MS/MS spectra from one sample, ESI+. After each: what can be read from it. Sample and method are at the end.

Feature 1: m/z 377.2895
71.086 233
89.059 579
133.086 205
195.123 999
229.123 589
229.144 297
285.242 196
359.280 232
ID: C20H41O6+; most likely C20H40O6 as [M+H]+. No structure assigned. Estimated probability 0.97. Energy setting: 30.
Annotated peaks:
359.280 = C20H39O5+
285.242 = C17H33O3+
195.123 = C8H19O5+
133.086 = C6H13O3+
89.059 = C4H9O2+
71.086 = C5H11+
Possible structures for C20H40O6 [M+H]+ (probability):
45% 2-[2-[2-(2-hydroxyethoxy)ethoxy]ethoxy]ethyl dodecanoate, CCCCCCCCCCCC(=O)OCCOCCOCCOCCO
55% other

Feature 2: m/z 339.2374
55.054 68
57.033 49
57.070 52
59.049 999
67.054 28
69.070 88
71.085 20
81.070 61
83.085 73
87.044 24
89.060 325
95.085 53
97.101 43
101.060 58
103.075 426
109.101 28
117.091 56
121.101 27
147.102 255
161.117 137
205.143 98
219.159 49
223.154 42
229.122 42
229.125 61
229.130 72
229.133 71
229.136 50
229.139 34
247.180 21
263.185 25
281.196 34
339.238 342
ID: C16H35O7+; most likely C16H34O7 as [M+H]+. No structure assigned. Estimated probability 0.94. Energy setting: 30.
Annotated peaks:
339.238 = C16H35O7+ (precursor)
223.154 = C10H23O5+
219.159 = C11H23O4+
205.143 = C10H21O4+
161.117 = C8H17O3+
147.102 = C7H15O3+
117.091 = C6H13O2+
103.075 = C5H11O2+
101.060 = C5H9O2+
97.101 = C7H13+
95.085 = C7H11+
89.060 = C4H9O2+
83.085 = C6H11+
81.070 = C6H9+
69.070 = C5H9+
59.049 = C3H7O+
57.070 = C4H9+
57.033 = C3H5O+
55.054 = C4H7+

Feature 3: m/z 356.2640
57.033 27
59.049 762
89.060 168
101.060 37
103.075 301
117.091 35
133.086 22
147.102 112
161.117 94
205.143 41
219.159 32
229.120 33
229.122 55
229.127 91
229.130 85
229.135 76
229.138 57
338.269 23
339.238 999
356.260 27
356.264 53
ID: C16H38NO7+; most likely C16H34O7 as [M+NH4]+. No structure assigned. Class: Organooxygen compounds. Estimated probability 0.94. Energy setting: 30.
Annotated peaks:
356.264 = C16H38NO7+ (precursor)
339.238 = C16H35O7+
161.117 = C8H17O3+
147.102 = C7H15O3+
103.075 = C5H11O2+
89.060 = C4H9O2+
59.049 = C3H7O+

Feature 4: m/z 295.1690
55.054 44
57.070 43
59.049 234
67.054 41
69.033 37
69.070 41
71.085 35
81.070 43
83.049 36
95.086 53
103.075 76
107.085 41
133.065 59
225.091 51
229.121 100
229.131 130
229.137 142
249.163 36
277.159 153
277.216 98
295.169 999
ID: The ion is C20H23O2+. Estimated probability 0.96. Energy setting: 30.
Annotated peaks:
295.169 = C20H23O2+ (precursor)
277.159 = C20H21O+
249.163 = C19H21+
225.091 = C15H13O2+
133.065 = C9H9O+
107.085 = C8H11+
103.075 = C5H11O2+
95.086 = C7H11+
83.049 = C5H7O+
81.070 = C6H9+
71.085 = C5H11+
69.070 = C5H9+
69.033 = C4H5O+
67.054 = C5H7+
59.049 = C3H7O+
57.070 = C4H9+
55.054 = C4H7+

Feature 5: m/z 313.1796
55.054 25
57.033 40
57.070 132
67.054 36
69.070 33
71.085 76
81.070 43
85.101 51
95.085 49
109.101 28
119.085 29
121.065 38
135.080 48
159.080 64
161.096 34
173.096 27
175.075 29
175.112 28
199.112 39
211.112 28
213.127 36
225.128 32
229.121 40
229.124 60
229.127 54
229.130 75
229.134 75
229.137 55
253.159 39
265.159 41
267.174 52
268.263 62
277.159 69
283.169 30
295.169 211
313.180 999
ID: The ion is C20H25O3+. Estimated probability 0.99. Energy setting: 30.
Annotated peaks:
313.180 = C20H25O3+ (precursor)
295.169 = C20H23O2+
283.169 = C19H23O2+
277.159 = C20H21O+
267.174 = C19H23O+
265.159 = C19H21O+
253.159 = C18H21O+
225.128 = C16H17O+
213.127 = C15H17O+
211.112 = C15H15O+
199.112 = C14H15O+
175.112 = C12H15O+
175.075 = C11H11O2+
173.096 = C12H13O+
161.096 = C11H13O+
159.080 = C11H11O+
135.080 = C9H11O+
121.065 = C8H9O+
119.085 = C9H11+
109.101 = C8H13+
95.085 = C7H11+
85.101 = C6H13+
81.070 = C6H9+
71.085 = C5H11+
69.070 = C5H9+
67.054 = C5H7+
57.070 = C4H9+
57.033 = C3H5O+
55.054 = C4H7+

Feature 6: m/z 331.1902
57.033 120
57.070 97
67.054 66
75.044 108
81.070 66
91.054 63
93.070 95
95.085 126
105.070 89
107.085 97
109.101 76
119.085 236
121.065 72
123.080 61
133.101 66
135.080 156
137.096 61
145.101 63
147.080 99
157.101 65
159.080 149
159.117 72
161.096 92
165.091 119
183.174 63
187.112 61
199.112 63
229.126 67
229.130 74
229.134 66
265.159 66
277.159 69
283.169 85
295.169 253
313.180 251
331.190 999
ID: The ion is C20H27O4+. Estimated probability 1.00. Energy setting: 30.
Annotated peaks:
331.190 = C20H27O4+ (precursor)
313.180 = C20H25O3+
295.169 = C20H23O2+
283.169 = C19H23O2+
277.159 = C20H21O+
265.159 = C19H21O+
199.112 = C14H15O+
187.112 = C13H15O+
183.174 = C12H23O+
165.091 = C10H13O2+
161.096 = C11H13O+
159.117 = C12H15+
159.080 = C11H11O+
157.101 = C12H13+
147.080 = C10H11O+
145.101 = C11H13+
137.096 = C9H13O+
135.080 = C9H11O+
133.101 = C10H13+
123.080 = C8H11O+
121.065 = C8H9O+
119.085 = C9H11+
109.101 = C8H13+
107.085 = C8H11+
105.070 = C8H9+
95.085 = C7H11+
93.070 = C7H9+
91.054 = C7H7+
81.070 = C6H9+
75.044 = C3H7O2+
67.054 = C5H7+
57.070 = C4H9+
57.033 = C3H5O+

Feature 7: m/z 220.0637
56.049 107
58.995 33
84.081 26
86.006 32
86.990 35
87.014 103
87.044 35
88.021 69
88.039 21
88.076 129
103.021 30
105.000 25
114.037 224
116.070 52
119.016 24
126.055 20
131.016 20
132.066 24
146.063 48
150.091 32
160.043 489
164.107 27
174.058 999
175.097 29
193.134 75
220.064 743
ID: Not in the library, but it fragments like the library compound (CC(NC(CCS)C(=O)O)C(=O)O) offset by +12.0000 = +C. Likely C8H13NO4S, observed as [M+H]+. The scaffold is a hypothesis. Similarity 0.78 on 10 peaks. Energy setting: 30.
Annotated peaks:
220.064 = C8H14NO4S+ (precursor)
174.058 = C7H12NO2S+
160.043 = C6H10NO2S+
131.016 = C5H7O2S+
119.016 = C4H7O2S+
116.070 = C5H10NO2+
114.037 = C5H8NS+
105.000 = C3H5O2S+
88.021 = C3H6NS+
86.990 = C3H3OS+
58.995 = C2H3S+

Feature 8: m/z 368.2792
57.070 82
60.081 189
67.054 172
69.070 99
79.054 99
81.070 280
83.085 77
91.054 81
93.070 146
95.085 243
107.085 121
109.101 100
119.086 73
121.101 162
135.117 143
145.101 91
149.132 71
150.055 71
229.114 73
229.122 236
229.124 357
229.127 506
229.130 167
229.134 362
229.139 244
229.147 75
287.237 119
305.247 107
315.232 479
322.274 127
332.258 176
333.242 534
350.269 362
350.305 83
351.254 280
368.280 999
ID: The ion is C21H38NO4+. Estimated probability 0.99. Energy setting: 30.
Annotated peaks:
368.280 = C21H38NO4+ (precursor)
351.254 = C21H35O4+
350.269 = C21H36NO3+
333.242 = C21H33O3+
332.258 = C21H34NO2+
322.274 = C20H36NO2+
315.232 = C21H31O2+
305.247 = C20H33O2+
287.237 = C20H31O+
150.055 = C8H8NO2+
149.132 = C11H17+
145.101 = C11H13+
135.117 = C10H15+
121.101 = C9H13+
119.086 = C9H11+
109.101 = C8H13+
107.085 = C8H11+
95.085 = C7H11+
93.070 = C7H9+
91.054 = C7H7+
83.085 = C6H11+
81.070 = C6H9+
79.054 = C6H7+
69.070 = C5H9+
67.054 = C5H7+
60.081 = C3H10N+
57.070 = C4H9+

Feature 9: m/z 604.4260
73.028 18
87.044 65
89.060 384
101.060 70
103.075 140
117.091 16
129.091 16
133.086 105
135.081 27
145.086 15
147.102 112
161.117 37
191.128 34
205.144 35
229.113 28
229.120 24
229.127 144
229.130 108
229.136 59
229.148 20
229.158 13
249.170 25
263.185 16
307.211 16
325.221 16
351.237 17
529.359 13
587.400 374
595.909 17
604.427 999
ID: The ion is C28H62NO12+. Class: Organooxygen compounds. Estimated probability 0.94. Energy setting: 30.
Annotated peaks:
604.427 = C28H62NO12+ (precursor)
587.400 = C28H59O12+
325.221 = C15H33O7+
307.211 = C15H31O6+
263.185 = C13H27O5+
249.170 = C12H25O5+
205.144 = C10H21O4+
191.128 = C9H19O4+
161.117 = C8H17O3+
147.102 = C7H15O3+
135.081 = C9H11O+
133.086 = C6H13O3+
129.091 = C7H13O2+
117.091 = C6H13O2+
103.075 = C5H11O2+
101.060 = C5H9O2+
89.060 = C4H9O2+
87.044 = C4H7O2+
73.028 = C3H5O2+

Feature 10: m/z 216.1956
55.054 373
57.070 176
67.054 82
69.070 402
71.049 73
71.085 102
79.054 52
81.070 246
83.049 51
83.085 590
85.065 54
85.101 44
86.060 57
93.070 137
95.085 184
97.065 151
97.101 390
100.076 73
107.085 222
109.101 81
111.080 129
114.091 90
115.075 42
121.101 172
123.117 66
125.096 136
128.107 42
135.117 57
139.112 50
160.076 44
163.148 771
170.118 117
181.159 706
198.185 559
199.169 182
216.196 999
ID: The ion is C12H26NO2+. Estimated probability 1.00. Energy setting: 30.
Annotated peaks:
216.196 = C12H26NO2+ (precursor)
199.169 = C12H23O2+
198.185 = C12H24NO+
181.159 = C12H21O+
163.148 = C12H19+
139.112 = C9H15O+
135.117 = C10H15+
128.107 = C7H14NO+
123.117 = C9H15+
121.101 = C9H13+
115.075 = C6H11O2+
114.091 = C6H12NO+
111.080 = C7H11O+
109.101 = C8H13+
107.085 = C8H11+
100.076 = C5H10NO+
97.101 = C7H13+
97.065 = C6H9O+
95.085 = C7H11+
93.070 = C7H9+
86.060 = C4H8NO+
85.101 = C6H13+
85.065 = C5H9O+
83.085 = C6H11+
83.049 = C5H7O+
81.070 = C6H9+
79.054 = C6H7+
71.085 = C5H11+
71.049 = C4H7O+
69.070 = C5H9+
67.054 = C5H7+
57.070 = C4H9+
55.054 = C4H7+

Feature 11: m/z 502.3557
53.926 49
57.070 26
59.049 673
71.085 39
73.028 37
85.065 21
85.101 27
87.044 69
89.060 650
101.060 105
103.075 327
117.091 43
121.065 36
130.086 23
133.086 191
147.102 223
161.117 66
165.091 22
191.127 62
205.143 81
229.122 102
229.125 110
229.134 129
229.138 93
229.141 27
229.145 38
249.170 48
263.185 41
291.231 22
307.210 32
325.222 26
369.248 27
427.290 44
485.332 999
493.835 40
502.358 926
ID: C23H52NO10+; most likely C23H48O10 as [M+NH4]+. No structure assigned. Class: Organooxygen compounds. Estimated probability 0.93. Energy setting: 30.
Annotated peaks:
502.358 = C23H52NO10+ (precursor)
485.332 = C23H49O10+
427.290 = C20H43O9+
263.185 = C13H27O5+
249.170 = C12H25O5+
205.143 = C10H21O4+
191.127 = C9H19O4+
161.117 = C8H17O3+
147.102 = C7H15O3+
133.086 = C6H13O3+
117.091 = C6H13O2+
103.075 = C5H11O2+
101.060 = C5H9O2+
89.060 = C4H9O2+
87.044 = C4H7O2+
59.049 = C3H7O+
Possible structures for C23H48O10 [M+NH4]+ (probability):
20% CCCCOCCOCCOCCOCCOCCOCCOCCOCCOCCOC
80% other

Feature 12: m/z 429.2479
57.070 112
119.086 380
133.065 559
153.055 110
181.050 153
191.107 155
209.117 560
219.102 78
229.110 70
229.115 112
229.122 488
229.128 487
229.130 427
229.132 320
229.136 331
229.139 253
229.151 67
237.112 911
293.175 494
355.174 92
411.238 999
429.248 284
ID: Precursor ion composition C22H37O8+; no structure assigned. Energy setting: 30.
Annotated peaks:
429.248 = C22H37O8+ (precursor)
411.238 = C22H35O7+
355.174 = C18H27O7+
293.175 = C17H25O4+
237.112 = C13H17O4+
219.102 = C13H15O3+
209.117 = C12H17O3+
191.107 = C12H15O2+
181.050 = C9H9O4+
153.055 = C8H9O3+
133.065 = C9H9O+
119.086 = C9H11+
57.070 = C4H9+

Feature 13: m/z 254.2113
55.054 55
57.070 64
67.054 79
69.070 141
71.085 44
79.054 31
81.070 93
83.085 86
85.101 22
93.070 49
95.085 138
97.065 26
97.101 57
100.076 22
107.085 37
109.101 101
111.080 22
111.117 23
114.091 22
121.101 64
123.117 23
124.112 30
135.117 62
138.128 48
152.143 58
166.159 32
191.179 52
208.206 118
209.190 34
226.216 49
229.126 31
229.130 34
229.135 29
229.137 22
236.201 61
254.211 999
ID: The ion is C15H28NO2+. Estimated probability 0.99. Energy setting: 30.
Annotated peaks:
254.211 = C15H28NO2+ (precursor)
236.201 = C15H26NO+
226.216 = C14H28NO+
209.190 = C14H25O+
208.206 = C14H26N+
191.179 = C14H23+
166.159 = C11H20N+
152.143 = C10H18N+
138.128 = C9H16N+
135.117 = C10H15+
124.112 = C8H14N+
123.117 = C9H15+
121.101 = C9H13+
114.091 = C6H12NO+
111.117 = C8H15+
111.080 = C7H11O+
109.101 = C8H13+
107.085 = C8H11+
100.076 = C5H10NO+
97.101 = C7H13+
97.065 = C6H9O+
95.085 = C7H11+
93.070 = C7H9+
85.101 = C6H13+
83.085 = C6H11+
81.070 = C6H9+
79.054 = C6H7+
71.085 = C5H11+
69.070 = C5H9+
67.054 = C5H7+
57.070 = C4H9+
55.054 = C4H7+

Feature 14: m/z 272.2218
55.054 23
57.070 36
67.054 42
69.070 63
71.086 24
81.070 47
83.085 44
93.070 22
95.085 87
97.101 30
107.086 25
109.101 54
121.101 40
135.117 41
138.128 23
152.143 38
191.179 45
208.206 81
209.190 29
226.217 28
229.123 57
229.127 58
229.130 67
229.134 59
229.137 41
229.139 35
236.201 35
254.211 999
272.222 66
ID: C15H30NO3+; most likely C15H29NO3 as [M+H]+. No structure assigned. Estimated probability 0.96. Energy setting: 30.
Annotated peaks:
272.222 = C15H30NO3+ (precursor)
254.211 = C15H28NO2+
208.206 = C14H26N+
191.179 = C14H23+
135.117 = C10H15+
109.101 = C8H13+
95.085 = C7H11+
83.085 = C6H11+
81.070 = C6H9+
69.070 = C5H9+
67.054 = C5H7+
Possible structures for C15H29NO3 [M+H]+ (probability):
16% 15-amino-15-oxopentadecanoic acid, NC(=O)CCCCCCCCCCCCCC(=O)O (in silico)
84% other

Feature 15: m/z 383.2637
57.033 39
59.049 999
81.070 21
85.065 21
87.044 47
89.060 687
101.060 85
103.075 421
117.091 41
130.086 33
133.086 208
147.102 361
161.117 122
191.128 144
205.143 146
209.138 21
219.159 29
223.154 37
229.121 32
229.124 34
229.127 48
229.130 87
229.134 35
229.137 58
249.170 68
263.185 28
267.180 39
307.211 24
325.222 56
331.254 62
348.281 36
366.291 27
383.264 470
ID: C18H39O8+; most likely C18H38O8 as [M+H]+. No structure assigned. Class: Organooxygen compounds. Estimated probability 0.96. Energy setting: 30.
Annotated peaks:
383.264 = C18H39O8+ (precursor)
325.222 = C15H33O7+
249.170 = C12H25O5+
205.143 = C10H21O4+
191.128 = C9H19O4+
161.117 = C8H17O3+
147.102 = C7H15O3+
133.086 = C6H13O3+
117.091 = C6H13O2+
103.075 = C5H11O2+
101.060 = C5H9O2+
89.060 = C4H9O2+
87.044 = C4H7O2+
59.049 = C3H7O+

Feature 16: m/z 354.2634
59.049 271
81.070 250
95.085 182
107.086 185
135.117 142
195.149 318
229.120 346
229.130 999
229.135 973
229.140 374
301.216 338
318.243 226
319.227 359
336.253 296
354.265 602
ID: The ion is C20H36NO4+. Estimated probability 0.96. Energy setting: 30.
Annotated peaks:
354.265 = C20H36NO4+ (precursor)
336.253 = C20H34NO3+
319.227 = C20H31O3+
318.243 = C20H32NO2+
301.216 = C20H29O2+
135.117 = C10H15+
107.086 = C8H11+
95.085 = C7H11+
81.070 = C6H9+
59.049 = C3H7O+
Possible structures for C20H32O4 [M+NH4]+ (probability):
29% Prostaglandin A1, CCCCCC(O)C=CC1C=CC(=O)C1CCCCCCC(=O)O
71% other

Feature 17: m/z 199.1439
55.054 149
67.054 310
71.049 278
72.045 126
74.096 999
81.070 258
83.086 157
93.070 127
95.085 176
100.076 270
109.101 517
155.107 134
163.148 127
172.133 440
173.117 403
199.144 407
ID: The ion is C10H19N2O2+. Estimated probability 0.96. Energy setting: 30.
Annotated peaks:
199.144 = C10H19N2O2+ (precursor)
172.133 = C9H18NO2+
155.107 = C9H15O2+
109.101 = C8H13+
100.076 = C5H10NO+
95.085 = C7H11+
93.070 = C7H9+
83.086 = C6H11+
81.070 = C6H9+
74.096 = C4H12N+
72.045 = C3H6NO+
71.049 = C4H7O+
67.054 = C5H7+
55.054 = C4H7+

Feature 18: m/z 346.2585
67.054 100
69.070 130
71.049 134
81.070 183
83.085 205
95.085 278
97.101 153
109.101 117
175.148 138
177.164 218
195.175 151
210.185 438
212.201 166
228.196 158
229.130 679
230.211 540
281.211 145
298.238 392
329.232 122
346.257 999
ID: The ion is C18H36NO5+. Estimated probability 0.93. Energy setting: 30.
Annotated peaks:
346.257 = C18H36NO5+ (precursor)
329.232 = C18H33O5+
298.238 = C17H32NO3+
281.211 = C17H29O3+
230.211 = C13H28NO2+
228.196 = C13H26NO2+
212.201 = C13H26NO+
210.185 = C13H24NO+
195.175 = C13H23O+
177.164 = C13H21+
175.148 = C13H19+
109.101 = C8H13+
97.101 = C7H13+
95.085 = C7H11+
83.085 = C6H11+
81.070 = C6H9+
71.049 = C4H7O+
69.070 = C5H9+
67.054 = C5H7+
